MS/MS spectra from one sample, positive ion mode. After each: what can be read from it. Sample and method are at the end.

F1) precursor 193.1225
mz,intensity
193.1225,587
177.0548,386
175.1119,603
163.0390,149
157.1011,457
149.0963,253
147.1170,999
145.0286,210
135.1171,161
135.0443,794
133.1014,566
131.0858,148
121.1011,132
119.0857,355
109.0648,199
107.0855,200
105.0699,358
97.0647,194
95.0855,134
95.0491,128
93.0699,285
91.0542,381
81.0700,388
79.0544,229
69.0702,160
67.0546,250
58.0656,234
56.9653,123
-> Composition C12H17O2+; not identified further. May be an in-source fragment. Observed at 176 s.
Fragment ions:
193.1225 = C12H17O2+ (precursor)
175.1119 = C12H15O+ loss of H2O
157.1011 = C12H13+ loss of 2 H2O
149.0963 = C10H13O+ loss of C2H4O
147.1170 = C11H15+ loss of CH2O2
135.1171 = C10H15+ loss of C2H2O2
135.0443 = C8H7O2+ loss of C4H10
133.1014 = C10H13+ loss of C2H4O2
131.0858 = C10H11+ loss of C2H6O2
119.0857 = C9H11+ loss of C3H6O2
109.0648 = C7H9O+ loss of C5H8O
107.0855 = C8H11+ loss of C4H6O2
105.0699 = C8H9+ loss of C4H8O2
97.0647 = C6H9O+ loss of C6H8O
95.0855 = C7H11+ loss of C5H6O2
95.0491 = C6H7O+ loss of C6H10O
93.0699 = C7H9+ loss of C5H8O2
91.0542 = C7H7+ loss of C5H10O2
81.0700 = C6H9+ loss of C6H8O2
79.0544 = C6H7+ loss of C6H10O2
69.0702 = C5H9+ loss of C7H8O2
67.0546 = C5H7+ loss of C7H10O2

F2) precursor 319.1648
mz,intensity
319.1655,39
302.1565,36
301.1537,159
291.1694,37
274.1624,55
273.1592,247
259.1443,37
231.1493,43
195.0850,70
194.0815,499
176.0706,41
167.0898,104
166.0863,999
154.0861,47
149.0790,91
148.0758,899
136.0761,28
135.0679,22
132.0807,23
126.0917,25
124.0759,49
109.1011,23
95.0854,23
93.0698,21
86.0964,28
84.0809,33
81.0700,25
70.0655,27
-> C17H23N2O4+; most likely C17H22N2O4 as [M+H]+. No structure assigned. Observed at 183 s.
Fragment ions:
319.1655 = C17H23N2O4+ (precursor)
301.1537 = C17H21N2O3+ loss of H2O
273.1592 = C16H21N2O2+ loss of CH2O2
231.1493 = C14H19N2O+ loss of C3H4O3
194.0815 = C10H12NO3+ loss of C7H11NO
176.0706 = C10H10NO2+ loss of C7H13NO2
166.0863 = C9H12NO2+ loss of C8H11NO2
154.0861 = C8H12NO2+ loss of C9H11NO2
148.0758 = C9H10NO+ loss of C8H13NO3
124.0759 = C7H10NO+ loss of C10H13NO3

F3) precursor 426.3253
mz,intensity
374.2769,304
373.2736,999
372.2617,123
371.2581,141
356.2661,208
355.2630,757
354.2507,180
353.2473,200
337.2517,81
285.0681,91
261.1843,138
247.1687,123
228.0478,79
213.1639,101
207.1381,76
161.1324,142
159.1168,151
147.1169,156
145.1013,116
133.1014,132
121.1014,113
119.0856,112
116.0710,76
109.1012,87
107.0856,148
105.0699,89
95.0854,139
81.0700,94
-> [M+NH4]+ of C24H40O5: cholic acid, CC(CCC(=O)O)C1CCC2C3C(O)CC4CC(O)CCC4(C)C3CC(O)C12C, or an isomer much like it. Likely class: Steroids and steroid derivatives. Observed at 232 s.
Fragment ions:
373.2736 = C24H37O3+ loss of 2 H2O + NH3
355.2630 = C24H35O2+ loss of H9NO3
337.2517 = C24H33O+ loss of H11NO4
213.1639 = C16H21+
207.1381 = C13H19O2+
161.1324 = C12H17+
159.1168 = C12H15+
147.1169 = C11H15+
145.1013 = C11H13+
133.1014 = C10H13+
119.0856 = C9H11+
109.1012 = C8H13+
107.0856 = C8H11+
105.0699 = C8H9+
95.0854 = C7H11+
81.0700 = C6H9+
Candidates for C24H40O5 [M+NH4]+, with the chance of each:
cholic acid, CC(CCC(=O)O)C1CCC2C3C(O)CC4CC(O)CCC4(C)C3CC(O)C12C (43%)
Muricholic acid, CC(CCC(=O)O)C1CCC2C3C(O)C(O)C4CC(O)CCC4(C)C3CCC12C (10%)
CC(CCC(=O)O)C1C(O)CC2C3C(O)CC4CCCCC4(C)C3CC(O)C21C (7%)
CC(CCC(=O)O)C1CC(O)C2C3CCC4CC(O)CCC4(C)C3C(O)CC12C (5%)
1,3,12-Trihydroxycholan-24-oic acid, CC(CCC(=O)O)C1CCC2C3CCC4CC(O)CC(O)C4(C)C3CC(O)C12C (4%)
something else (31%)

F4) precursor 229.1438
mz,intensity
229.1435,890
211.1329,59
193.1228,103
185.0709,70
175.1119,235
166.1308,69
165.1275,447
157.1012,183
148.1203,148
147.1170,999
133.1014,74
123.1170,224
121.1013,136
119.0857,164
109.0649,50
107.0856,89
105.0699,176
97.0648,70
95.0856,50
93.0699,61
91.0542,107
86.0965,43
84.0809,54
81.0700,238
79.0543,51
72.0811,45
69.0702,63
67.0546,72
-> Composition C12H21O4+; not identified further. Observed at 174 s.
Fragment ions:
229.1435 = C12H21O4+ (precursor)
211.1329 = C12H19O3+ loss of H2O
193.1228 = C12H17O2+ loss of 2 H2O
175.1119 = C12H15O+ loss of 3 H2O
165.1275 = C11H17O+ loss of CH2O2 + H2O
157.1012 = C12H13+ loss of H8O4
147.1170 = C11H15+ loss of CH6O4
133.1014 = C10H13+ loss of C2H8O4
123.1170 = C9H15+ loss of C3H6O4
119.0857 = C9H11+ loss of C3H10O4
109.0649 = C7H9O+ loss of C5H12O3
107.0856 = C8H11+ loss of C4H10O4
105.0699 = C8H9+ loss of C4H12O4
97.0648 = C6H9O+ loss of C6H12O3
95.0856 = C7H11+ loss of C5H10O4
93.0699 = C7H9+ loss of C5H12O4
91.0542 = C7H7+ loss of C5H14O4
81.0700 = C6H9+ loss of C6H12O4
79.0543 = C6H7+ loss of C6H14O4
69.0702 = C5H9+ loss of C7H12O4
67.0546 = C5H7+ loss of C7H14O4

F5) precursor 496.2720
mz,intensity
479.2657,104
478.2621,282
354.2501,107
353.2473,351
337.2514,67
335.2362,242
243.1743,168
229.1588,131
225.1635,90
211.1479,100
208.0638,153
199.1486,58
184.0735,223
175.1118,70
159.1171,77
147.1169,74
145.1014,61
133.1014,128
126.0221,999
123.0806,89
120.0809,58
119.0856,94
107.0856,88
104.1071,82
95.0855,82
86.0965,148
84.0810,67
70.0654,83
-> Composition C26H42NO6S+; not identified further. Likely class: Steroids and steroid derivatives. Observed at 205 s.
Fragment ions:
478.2621 = C26H40NO5S+ loss of H2O
353.2473 = C24H33O2+ loss of C2H9NO4S
337.2514 = C24H33O+ loss of C2H9NO5S
335.2362 = C24H31O+ loss of C2H11NO5S
243.1743 = C17H23O+
229.1588 = C16H21O+
225.1635 = C17H21+
211.1479 = C16H19+
208.0638 = C7H14NO4S+
199.1486 = C15H19+
175.1118 = C12H15O+
159.1171 = C12H15+
147.1169 = C11H15+
145.1014 = C11H13+
133.1014 = C10H13+
126.0221 = C2H8NO3S+
123.0806 = C8H11O+
120.0809 = C8H10N+
119.0856 = C9H11+
107.0856 = C8H11+
104.1071 = C5H14NO+
95.0855 = C7H11+
86.0965 = C5H12N+
84.0810 = C5H10N+
70.0654 = C4H8N+

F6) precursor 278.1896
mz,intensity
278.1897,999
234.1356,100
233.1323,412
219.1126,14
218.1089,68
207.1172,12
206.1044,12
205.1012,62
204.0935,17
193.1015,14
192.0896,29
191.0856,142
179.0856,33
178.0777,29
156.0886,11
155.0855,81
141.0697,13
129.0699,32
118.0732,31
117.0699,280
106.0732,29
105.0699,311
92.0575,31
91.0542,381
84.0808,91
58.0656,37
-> C20H23N, seen as [M+H]+. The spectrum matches Amitriptyline, CN(C)CCC=C1c2ccccc2CCc2ccccc21 (MSI level 2). Class: Benzenoids / Dibenzocycloheptenes. Observed at 227 s.
Fragment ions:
278.1897 = C20H24N+ (precursor)
233.1323 = C18H17+ loss of C2H7N
207.1172 = C16H15+ from *C=C1c2ccccc2CCc2ccccc21
205.1012 = C16H13+ from *C=C1c2ccccc2CCc2ccccc21
193.1015 = C15H13+ loss of C5H11N
191.0856 = C15H11+ loss of C5H13N
179.0856 = C14H11+ loss of C6H13N
155.0855 = C12H11+ loss of C8H13N
141.0697 = C11H9+ loss of C9H15N
129.0699 = C10H9+ loss of C10H15N
117.0699 = C9H9+ loss of C11H15N
105.0699 = C8H9+ loss of C12H15N
91.0542 = C7H7+ benzyl/tropylium
84.0808 = C5H10N+ loss of C15H14
58.0656 = C3H8N+ dimethyliminium

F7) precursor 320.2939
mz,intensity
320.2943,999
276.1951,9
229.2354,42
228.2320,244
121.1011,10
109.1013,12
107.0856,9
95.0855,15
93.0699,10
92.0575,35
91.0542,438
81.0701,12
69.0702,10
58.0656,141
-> C21H38NO+; most likely C21H38NO as [M]+. No structure assigned. Likely class: Benzene and substituted derivatives. Observed at 231 s.
Fragment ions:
320.2943 = C21H38NO+ (precursor)
228.2320 = C14H30NO+ loss of C7H8
91.0542 = C7H7+
58.0656 = C3H8N+
Candidates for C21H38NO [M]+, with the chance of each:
benzyl-(12-hydroxydodecyl)-dimethylazanium, C[N+](C)(CCCCCCCCCCCCO)Cc1ccccc1 (49%)
benzyl-(11-hydroxydodecyl)-dimethylazanium, CC(O)CCCCCCCCCC[N+](C)(C)Cc1ccccc1 (8%)
benzyl-(2-hydroxydodecyl)-dimethylazanium, CCCCCCCCCCC(O)C[N+](C)(C)Cc1ccccc1 (5%)
something else (38%)

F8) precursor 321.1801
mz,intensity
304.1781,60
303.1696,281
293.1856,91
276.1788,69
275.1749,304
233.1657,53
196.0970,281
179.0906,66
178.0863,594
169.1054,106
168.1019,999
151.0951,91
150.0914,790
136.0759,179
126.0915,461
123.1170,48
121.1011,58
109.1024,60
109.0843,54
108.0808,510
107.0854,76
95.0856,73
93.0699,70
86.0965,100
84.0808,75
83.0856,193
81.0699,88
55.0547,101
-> C17H25N2O4+; most likely C17H24N2O4 as [M+H]+. No structure assigned. Observed at 191 s.
Fragment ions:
303.1696 = C17H23N2O3+ loss of H2O
293.1856 = C16H25N2O3+ loss of CO
275.1749 = C16H23N2O2+ loss of CH2O2
233.1657 = C14H21N2O+ loss of C3H4O3
196.0970 = C10H14NO3+ loss of C7H11NO
178.0863 = C10H12NO2+ loss of C7H13NO2
168.1019 = C9H14NO2+ loss of C8H11NO2
150.0914 = C9H12NO+ loss of C8H13NO3
136.0759 = C8H10NO+ loss of C9H15NO3
126.0915 = C7H12NO+ loss of C10H13NO3
123.1170 = C9H15+ loss of C8H10N2O4
109.1024 = C8H13+
108.0808 = C7H10N+
107.0854 = C8H11+
95.0856 = C7H11+
93.0699 = C7H9+
86.0965 = C5H12N+
84.0808 = C5H10N+
83.0856 = C6H11+
81.0699 = C6H9+
55.0547 = C4H7+

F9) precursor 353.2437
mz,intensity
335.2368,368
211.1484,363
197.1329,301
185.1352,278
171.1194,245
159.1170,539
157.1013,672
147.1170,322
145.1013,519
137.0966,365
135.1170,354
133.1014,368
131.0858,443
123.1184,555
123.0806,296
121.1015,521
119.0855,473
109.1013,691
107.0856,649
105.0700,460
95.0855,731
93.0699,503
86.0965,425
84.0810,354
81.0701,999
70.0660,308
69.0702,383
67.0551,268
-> No annotation. Observed at 208 s.

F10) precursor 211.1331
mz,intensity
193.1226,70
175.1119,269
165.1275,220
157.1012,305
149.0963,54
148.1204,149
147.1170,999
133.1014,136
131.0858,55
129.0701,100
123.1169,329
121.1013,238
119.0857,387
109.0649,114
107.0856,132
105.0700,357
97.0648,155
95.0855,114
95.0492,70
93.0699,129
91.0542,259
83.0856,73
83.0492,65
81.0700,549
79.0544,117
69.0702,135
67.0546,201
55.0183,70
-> Composition C12H19O3+; not identified further. May be an in-source fragment. Observed at 174 s.
Fragment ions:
193.1226 = C12H17O2+ loss of H2O
175.1119 = C12H15O+ loss of 2 H2O
165.1275 = C11H17O+ loss of CH2O2
157.1012 = C12H13+ loss of 3 H2O
149.0963 = C10H13O+ loss of C2H6O2
147.1170 = C11H15+ loss of CH2O2 + H2O
133.1014 = C10H13+ loss of C2H6O3
131.0858 = C10H11+ loss of C2H8O3
129.0701 = C10H9+ loss of C2H10O3
123.1169 = C9H15+ loss of C3H4O3
119.0857 = C9H11+ loss of C3H8O3
109.0649 = C7H9O+ loss of C5H10O2
107.0856 = C8H11+ loss of C4H8O3
105.0700 = C8H9+ loss of C4H10O3
97.0648 = C6H9O+ loss of C6H10O2
95.0855 = C7H11+ loss of C5H8O3
95.0492 = C6H7O+ loss of C6H12O2
93.0699 = C7H9+ loss of C5H10O3
91.0542 = C7H7+ loss of C5H12O3
83.0856 = C6H11+ loss of C6H8O3
83.0492 = C5H7O+ loss of C7H12O2
81.0700 = C6H9+ loss of C6H10O3
79.0544 = C6H7+ loss of C6H12O3
69.0702 = C5H9+ loss of C7H10O3
67.0546 = C5H7+ loss of C7H12O3
55.0183 = C3H3O+ loss of C9H16O2

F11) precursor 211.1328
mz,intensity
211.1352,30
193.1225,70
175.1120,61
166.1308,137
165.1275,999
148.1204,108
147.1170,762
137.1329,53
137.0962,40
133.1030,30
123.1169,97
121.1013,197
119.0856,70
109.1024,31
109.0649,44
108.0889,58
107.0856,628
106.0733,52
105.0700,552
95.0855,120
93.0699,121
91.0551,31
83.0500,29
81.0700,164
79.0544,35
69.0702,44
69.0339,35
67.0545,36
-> C12H19O3+; most likely C12H18O3 as [M+H]+. No structure assigned. Observed at 224 s.
Fragment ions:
211.1352 = C12H19O3+ (precursor)
193.1225 = C12H17O2+ loss of H2O
175.1120 = C12H15O+ loss of 2 H2O
165.1275 = C11H17O+ loss of CH2O2
147.1170 = C11H15+ loss of CH2O2 + H2O
137.1329 = C10H17+ loss of C2H2O3
123.1169 = C9H15+ loss of C3H4O3
119.0856 = C9H11+ loss of C3H8O3
109.0649 = C7H9O+ loss of C5H10O2
107.0856 = C8H11+ loss of C4H8O3
105.0700 = C8H9+ loss of C4H10O3
95.0855 = C7H11+ loss of C5H8O3
93.0699 = C7H9+ loss of C5H10O3
81.0700 = C6H9+ loss of C6H10O3
69.0702 = C5H9+ loss of C7H10O3

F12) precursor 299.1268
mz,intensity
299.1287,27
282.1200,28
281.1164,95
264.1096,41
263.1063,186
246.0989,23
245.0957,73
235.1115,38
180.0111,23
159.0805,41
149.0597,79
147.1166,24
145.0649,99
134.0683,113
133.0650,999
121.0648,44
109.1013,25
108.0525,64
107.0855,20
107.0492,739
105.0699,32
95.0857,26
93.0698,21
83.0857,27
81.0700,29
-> Putatively Enterolactone (C18H18O4, [M+H]+): O=C1OCC(Cc2cccc(O)c2)C1Cc1cccc(O)c1. Class: Lignans, neolignans and related compounds > Furanoid lignans. Observed at 227 s.
Fragment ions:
299.1287 = C18H19O4+ (precursor)
281.1164 = C18H17O3+ loss of H2O
263.1063 = C18H15O2+ loss of 2 H2O
245.0957 = C18H13O+ loss of 3 H2O
235.1115 = C17H15O+ loss of CH2O2 + H2O
159.0805 = C11H11O+ loss of C7H8O3
149.0597 = C9H9O2+ loss of C9H10O2
145.0649 = C10H9O+ loss of C8H10O3
133.0650 = C9H9O+ loss of C9H10O3
121.0648 = C8H9O+ loss of C10H10O3
107.0492 = C7H7O+ from *Cc1cccc(O)c1
105.0699 = C8H9+ loss of C10H10O4

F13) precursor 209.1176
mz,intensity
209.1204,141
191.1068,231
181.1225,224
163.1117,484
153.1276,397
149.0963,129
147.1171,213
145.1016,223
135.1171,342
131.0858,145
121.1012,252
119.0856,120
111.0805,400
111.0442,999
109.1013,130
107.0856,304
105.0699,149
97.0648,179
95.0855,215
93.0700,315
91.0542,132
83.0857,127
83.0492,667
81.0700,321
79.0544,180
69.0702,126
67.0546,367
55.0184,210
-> Composition C12H17O3+; not identified further. Observed at 183 s.
Fragment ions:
191.1068 = C12H15O2+ loss of H2O
181.1225 = C11H17O2+ loss of CO
163.1117 = C11H15O+ loss of CH2O2
153.1276 = C10H17O+ loss of C2O2
149.0963 = C10H13O+ loss of C2H4O2
147.1171 = C11H15+ loss of CH2O3
145.1016 = C11H13+ loss of CH2O2 + H2O
135.1171 = C10H15+ loss of C2H2O3
131.0858 = C10H11+ loss of C2H6O3
119.0856 = C9H11+ loss of C3H6O3
111.0805 = C7H11O+ loss of C5H6O2
111.0442 = C6H7O2+ loss of C6H10O
109.1013 = C8H13+ loss of C4H4O3
107.0856 = C8H11+ loss of C4H6O3
105.0699 = C8H9+ loss of C4H8O3
97.0648 = C6H9O+ loss of C6H8O2
95.0855 = C7H11+ loss of C5H6O3
93.0700 = C7H9+ loss of C5H8O3
91.0542 = C7H7+ loss of C5H10O3
83.0857 = C6H11+ loss of C6H6O3
83.0492 = C5H7O+ loss of C7H10O2
81.0700 = C6H9+ loss of C6H8O3
79.0544 = C6H7+ loss of C6H10O3
69.0702 = C5H9+ loss of C7H8O3
67.0546 = C5H7+ loss of C7H10O3
55.0184 = C3H3O+ loss of C9H14O2

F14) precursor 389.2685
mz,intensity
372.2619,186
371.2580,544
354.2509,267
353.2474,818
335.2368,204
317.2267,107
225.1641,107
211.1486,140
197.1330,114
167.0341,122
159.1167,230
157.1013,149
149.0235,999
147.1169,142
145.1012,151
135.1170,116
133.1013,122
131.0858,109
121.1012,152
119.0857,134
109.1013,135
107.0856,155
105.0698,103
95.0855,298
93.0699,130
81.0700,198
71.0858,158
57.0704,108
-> Formula only (level 4): ion C24H37O4+; adduct uncertain. Observed at 206 s.
Fragment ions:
371.2580 = C24H35O3+ loss of H2O
353.2474 = C24H33O2+ loss of 2 H2O
335.2368 = C24H31O+ loss of 3 H2O
317.2267 = C24H29+ loss of H8O4
225.1641 = C17H21+ loss of C7H16O4
211.1486 = C16H19+ loss of C8H18O4
197.1330 = C15H17+ loss of C9H20O4
167.0341 = C8H7O4+
159.1167 = C12H15+
157.1013 = C12H13+
149.0235 = C8H5O3+
147.1169 = C11H15+
145.1012 = C11H13+
135.1170 = C10H15+
133.1013 = C10H13+
131.0858 = C10H11+
119.0857 = C9H11+
109.1013 = C8H13+
107.0856 = C8H11+
105.0698 = C8H9+
95.0855 = C7H11+
93.0699 = C7H9+
81.0700 = C6H9+
71.0858 = C5H11+
57.0704 = C4H9+

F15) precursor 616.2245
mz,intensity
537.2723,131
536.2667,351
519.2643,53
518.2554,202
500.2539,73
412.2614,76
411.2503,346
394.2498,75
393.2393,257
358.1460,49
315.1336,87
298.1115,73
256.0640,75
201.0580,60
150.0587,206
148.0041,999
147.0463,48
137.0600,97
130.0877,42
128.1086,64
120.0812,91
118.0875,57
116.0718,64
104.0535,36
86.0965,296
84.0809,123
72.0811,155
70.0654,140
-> C26H43NNaO10S2+; most likely C26H43NO10S2 as [M+Na]+. No structure assigned. Likely class: Steroids and steroid derivatives. Observed at 219 s.
Fragment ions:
536.2667 = C26H43NNaO7S+ loss of SO3
519.2643 = C25H43O9S+ loss of CNNaOS
518.2554 = C26H41NNaO6S+ loss of H2O4S
411.2503 = C24H36NaO4+
256.0640 = C11H14NO4S+
201.0580 = C9H13O3S+
150.0587 = C5H12NO2S+
137.0600 = C8H9O2+
130.0877 = C6H12NO2+
120.0812 = C8H10N+
118.0875 = C5H12NO2+
116.0718 = C5H10NO2+
86.0965 = C5H12N+
84.0809 = C5H10N+
72.0811 = C4H10N+
70.0654 = C4H8N+

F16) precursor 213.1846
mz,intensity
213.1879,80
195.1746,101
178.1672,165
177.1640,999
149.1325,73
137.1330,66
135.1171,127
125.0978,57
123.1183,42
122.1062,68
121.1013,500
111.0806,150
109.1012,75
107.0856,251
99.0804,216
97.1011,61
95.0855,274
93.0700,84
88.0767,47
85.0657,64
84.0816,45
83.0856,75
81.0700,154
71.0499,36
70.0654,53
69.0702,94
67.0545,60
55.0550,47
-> C13H25O2+; most likely C13H24O2 as [M+H]+. No structure assigned. Observed at 194 s.
Fragment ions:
195.1746 = C13H23O+ loss of H2O
177.1640 = C13H21+ loss of 2 H2O
149.1325 = C11H17+ loss of C2H8O2
137.1330 = C10H17+ loss of C3H8O2
135.1171 = C10H15+ loss of C3H10O2
111.0806 = C7H11O+ loss of C6H14O
109.1012 = C8H13+ loss of C5H12O2
107.0856 = C8H11+ loss of C5H14O2
99.0804 = C6H11O+ loss of C7H14O
97.1011 = C7H13+ loss of C6H12O2
95.0855 = C7H11+ loss of C6H14O2
93.0700 = C7H9+ loss of C6H16O2
85.0657 = C5H9O+ loss of C8H16O
83.0856 = C6H11+ loss of C7H14O2
81.0700 = C6H9+ loss of C7H16O2
69.0702 = C5H9+ loss of C8H16O2
67.0545 = C5H7+ loss of C8H18O2
55.0550 = C4H7+ loss of C9H18O2

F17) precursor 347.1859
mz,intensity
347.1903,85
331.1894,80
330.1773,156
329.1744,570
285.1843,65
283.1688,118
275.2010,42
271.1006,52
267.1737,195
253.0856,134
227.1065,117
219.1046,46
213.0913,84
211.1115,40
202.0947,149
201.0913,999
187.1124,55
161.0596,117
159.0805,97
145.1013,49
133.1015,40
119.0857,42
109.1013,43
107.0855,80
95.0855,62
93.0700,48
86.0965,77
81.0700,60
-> Composition C20H27O5+; not identified further. Observed at 208 s.
Fragment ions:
329.1744 = C20H25O4+ loss of H2O
285.1843 = C19H25O2+ loss of CH2O3
283.1688 = C19H23O2+ loss of CH2O2 + H2O
275.2010 = C18H27O2+ loss of C2O3
267.1737 = C19H23O+ loss of CH4O4
227.1065 = C15H15O2+ loss of C5H12O3
213.0913 = C14H13O2+ loss of C6H14O3
201.0913 = C13H13O2+ loss of C7H14O3
187.1124 = C13H15O+ loss of C7H12O4
161.0596 = C10H9O2+ loss of C10H18O3
159.0805 = C11H11O+ loss of C9H16O4
145.1013 = C11H13+
119.0857 = C9H11+
109.1013 = C8H13+
107.0855 = C8H11+
95.0855 = C7H11+
93.0700 = C7H9+
81.0700 = C6H9+

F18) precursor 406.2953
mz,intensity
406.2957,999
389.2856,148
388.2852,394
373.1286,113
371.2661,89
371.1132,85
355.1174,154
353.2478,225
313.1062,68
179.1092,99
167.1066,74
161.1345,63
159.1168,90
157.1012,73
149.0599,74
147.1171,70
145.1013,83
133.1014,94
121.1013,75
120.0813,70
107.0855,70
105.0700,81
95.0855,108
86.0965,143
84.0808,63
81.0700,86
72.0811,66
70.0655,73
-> Composition C24H40NO4+; not identified further. Observed at 200 s.
Fragment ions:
406.2957 = C24H40NO4+ (precursor)
388.2852 = C24H38NO3+ loss of H2O
353.2478 = C24H33O2+ loss of 2 H2O + NH3
167.1066 = C10H15O2+
159.1168 = C12H15+
157.1012 = C12H13+
149.0599 = C9H9O2+
147.1171 = C11H15+
145.1013 = C11H13+
133.1014 = C10H13+
120.0813 = C8H10N+
107.0855 = C8H11+
105.0700 = C8H9+
95.0855 = C7H11+
86.0965 = C5H12N+
84.0808 = C5H10N+
81.0700 = C6H9+
72.0811 = C4H10N+
70.0655 = C4H8N+
Candidates, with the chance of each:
3,12-Diketocholanic acid, CC(CCC(=O)O)C1CCC2C3CCC4CC(=O)CCC4(C)C3CC(=O)C12C as [M+NH4]+ (10%)
CC1CC2C(CCC3CC(O)CCC32C)C2(O)CCC(C3=CC(=O)OC3)C12C as [M+NH4]+ (5%)
CC(CCC(=O)O)C1CCC2C3C(O)CC4CC(N)CCC4(C)C3CC(=O)C12C as [M+H]+ (4%)
something else (81%)

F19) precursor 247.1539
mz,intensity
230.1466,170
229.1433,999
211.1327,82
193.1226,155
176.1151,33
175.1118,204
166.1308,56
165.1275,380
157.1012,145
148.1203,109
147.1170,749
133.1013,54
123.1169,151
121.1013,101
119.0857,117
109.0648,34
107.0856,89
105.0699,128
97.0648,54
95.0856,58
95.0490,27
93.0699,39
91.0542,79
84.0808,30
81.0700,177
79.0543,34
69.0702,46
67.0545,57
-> C12H23O5+; most likely C12H22O5 as [M+H]+. No structure assigned. Observed at 175 s.
Fragment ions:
229.1433 = C12H21O4+ loss of H2O
211.1327 = C12H19O3+ loss of 2 H2O
193.1226 = C12H17O2+ loss of 3 H2O
175.1118 = C12H15O+ loss of H8O4
165.1275 = C11H17O+ loss of CH6O4
157.1012 = C12H13+ loss of H10O5
147.1170 = C11H15+ loss of CH8O5
133.1013 = C10H13+ loss of C2H10O5
123.1169 = C9H15+ loss of C3H8O5
119.0857 = C9H11+ loss of C3H12O5
107.0856 = C8H11+ loss of C4H12O5
105.0699 = C8H9+ loss of C4H14O5
97.0648 = C6H9O+ loss of C6H14O4
95.0856 = C7H11+ loss of C5H12O5
91.0542 = C7H7+ loss of C5H16O5
81.0700 = C6H9+ loss of C6H14O5
69.0702 = C5H9+ loss of C7H14O5
67.0545 = C5H7+ loss of C7H16O5
Candidates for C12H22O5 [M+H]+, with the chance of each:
3-hydroxydodecanedioic acid, O=C(O)CCCCCCCCC(O)CC(=O)O (30%)
6-hydroxydodecanedioic acid, O=C(O)CCCCCC(O)CCCCC(=O)O (8%)
5-hydroxydodecanedioic acid, O=C(O)CCCCCCC(O)CCCC(=O)O (5%)
something else (57%)

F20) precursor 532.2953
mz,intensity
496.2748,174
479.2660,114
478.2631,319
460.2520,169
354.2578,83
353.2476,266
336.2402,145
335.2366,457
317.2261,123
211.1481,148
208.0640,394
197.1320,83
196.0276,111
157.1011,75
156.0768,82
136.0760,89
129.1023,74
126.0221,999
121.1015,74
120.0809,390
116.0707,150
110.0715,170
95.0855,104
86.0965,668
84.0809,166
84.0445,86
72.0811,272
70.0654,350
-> C26H46NO8S+; most likely C26H45NO8S as [M+H]+. No structure assigned. Observed at 177 s.
Fragment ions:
496.2748 = C26H42NO6S+ loss of 2 H2O
478.2631 = C26H40NO5S+ loss of 3 H2O
460.2520 = C26H38NO4S+ loss of H8O4
353.2476 = C24H33O2+ loss of C2H13NO6S
335.2366 = C24H31O+ loss of C2H15NO7S
317.2261 = C24H29+
211.1481 = C16H19+
208.0640 = C7H14NO4S+
197.1320 = C15H17+
196.0276 = C5H10NO5S+
157.1011 = C12H13+
136.0760 = C8H10NO+
126.0221 = C2H8NO3S+
120.0809 = C8H10N+
116.0707 = C5H10NO2+
95.0855 = C7H11+
86.0965 = C5H12N+
84.0809 = C5H10N+
84.0445 = C4H6NO+
72.0811 = C4H10N+
70.0654 = C4H8N+
Candidates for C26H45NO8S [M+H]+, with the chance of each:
CC(CCC(=O)NCCS(=O)(=O)O)C1CCC2(O)C3C(O)CC4CC(O)CC(O)C4(C)C3CCC12C (4%)
CC(CCC(=O)NCCS(=O)(=O)O)C1CCC2C3C(O)C(O)C4CC(O)CCC4(C)C3CC(O)C12C (in silico) (3%)
CC(CCC(=O)NCCS(=O)(=O)O)C1C(O)CC2C3C(O)C(O)C4CC(O)CCC4(C)C3CCC21C (in silico) (3%)
something else (90%)

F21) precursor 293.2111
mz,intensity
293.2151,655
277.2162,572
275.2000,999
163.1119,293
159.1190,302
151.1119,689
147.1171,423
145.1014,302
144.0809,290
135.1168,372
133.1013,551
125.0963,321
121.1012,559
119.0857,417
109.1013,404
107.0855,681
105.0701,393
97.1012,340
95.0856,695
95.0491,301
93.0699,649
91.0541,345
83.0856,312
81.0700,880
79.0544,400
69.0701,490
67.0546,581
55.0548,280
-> No annotation. Observed at 221 s.

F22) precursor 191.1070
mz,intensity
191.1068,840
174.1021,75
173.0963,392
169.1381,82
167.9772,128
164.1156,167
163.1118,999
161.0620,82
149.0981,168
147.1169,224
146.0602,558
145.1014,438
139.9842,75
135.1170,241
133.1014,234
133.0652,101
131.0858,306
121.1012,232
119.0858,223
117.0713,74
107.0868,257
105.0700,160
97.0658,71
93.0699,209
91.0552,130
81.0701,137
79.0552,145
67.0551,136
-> Composition C12H15O2+; not identified further. Observed at 185 s.
Fragment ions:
191.1068 = C12H15O2+ (precursor)
173.0963 = C12H13O+ loss of H2O
163.1118 = C11H15O+ loss of CO
147.1169 = C11H15+ loss of CO2
145.1014 = C11H13+ loss of CH2O2
135.1170 = C10H15+ loss of C2O2
133.1014 = C10H13+ loss of C2H2O2
133.0652 = C9H9O+ loss of C3H6O
131.0858 = C10H11+ loss of C2H4O2
119.0858 = C9H11+ loss of C3H4O2
107.0868 = C8H11+ loss of C4H4O2
105.0700 = C8H9+ loss of C4H6O2
97.0658 = C6H9O+ loss of C6H6O
93.0699 = C7H9+ loss of C5H6O2
91.0552 = C7H7+ loss of C5H8O2
81.0701 = C6H9+ loss of C6H6O2
79.0552 = C6H7+ loss of C6H8O2
67.0551 = C5H7+ loss of C7H8O2

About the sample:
Source: Mus musculus
Instrument: Q-Exactive
Preparation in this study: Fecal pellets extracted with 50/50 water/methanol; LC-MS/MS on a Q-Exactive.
Sample: dose: 8 weeks; medium: high-fat diet; genotype: LDLR knockout; material: feces; extract: 50/50 water/methanol; cage: 4; treatment: room air control; latitude and longitude as deposited: 32.84 N, 117.26 W; time: collection 1; setting: On counter
Data set: Mouse Fecal Metabolites
Keywords: Mouse, Fecal, Feces
MassIVE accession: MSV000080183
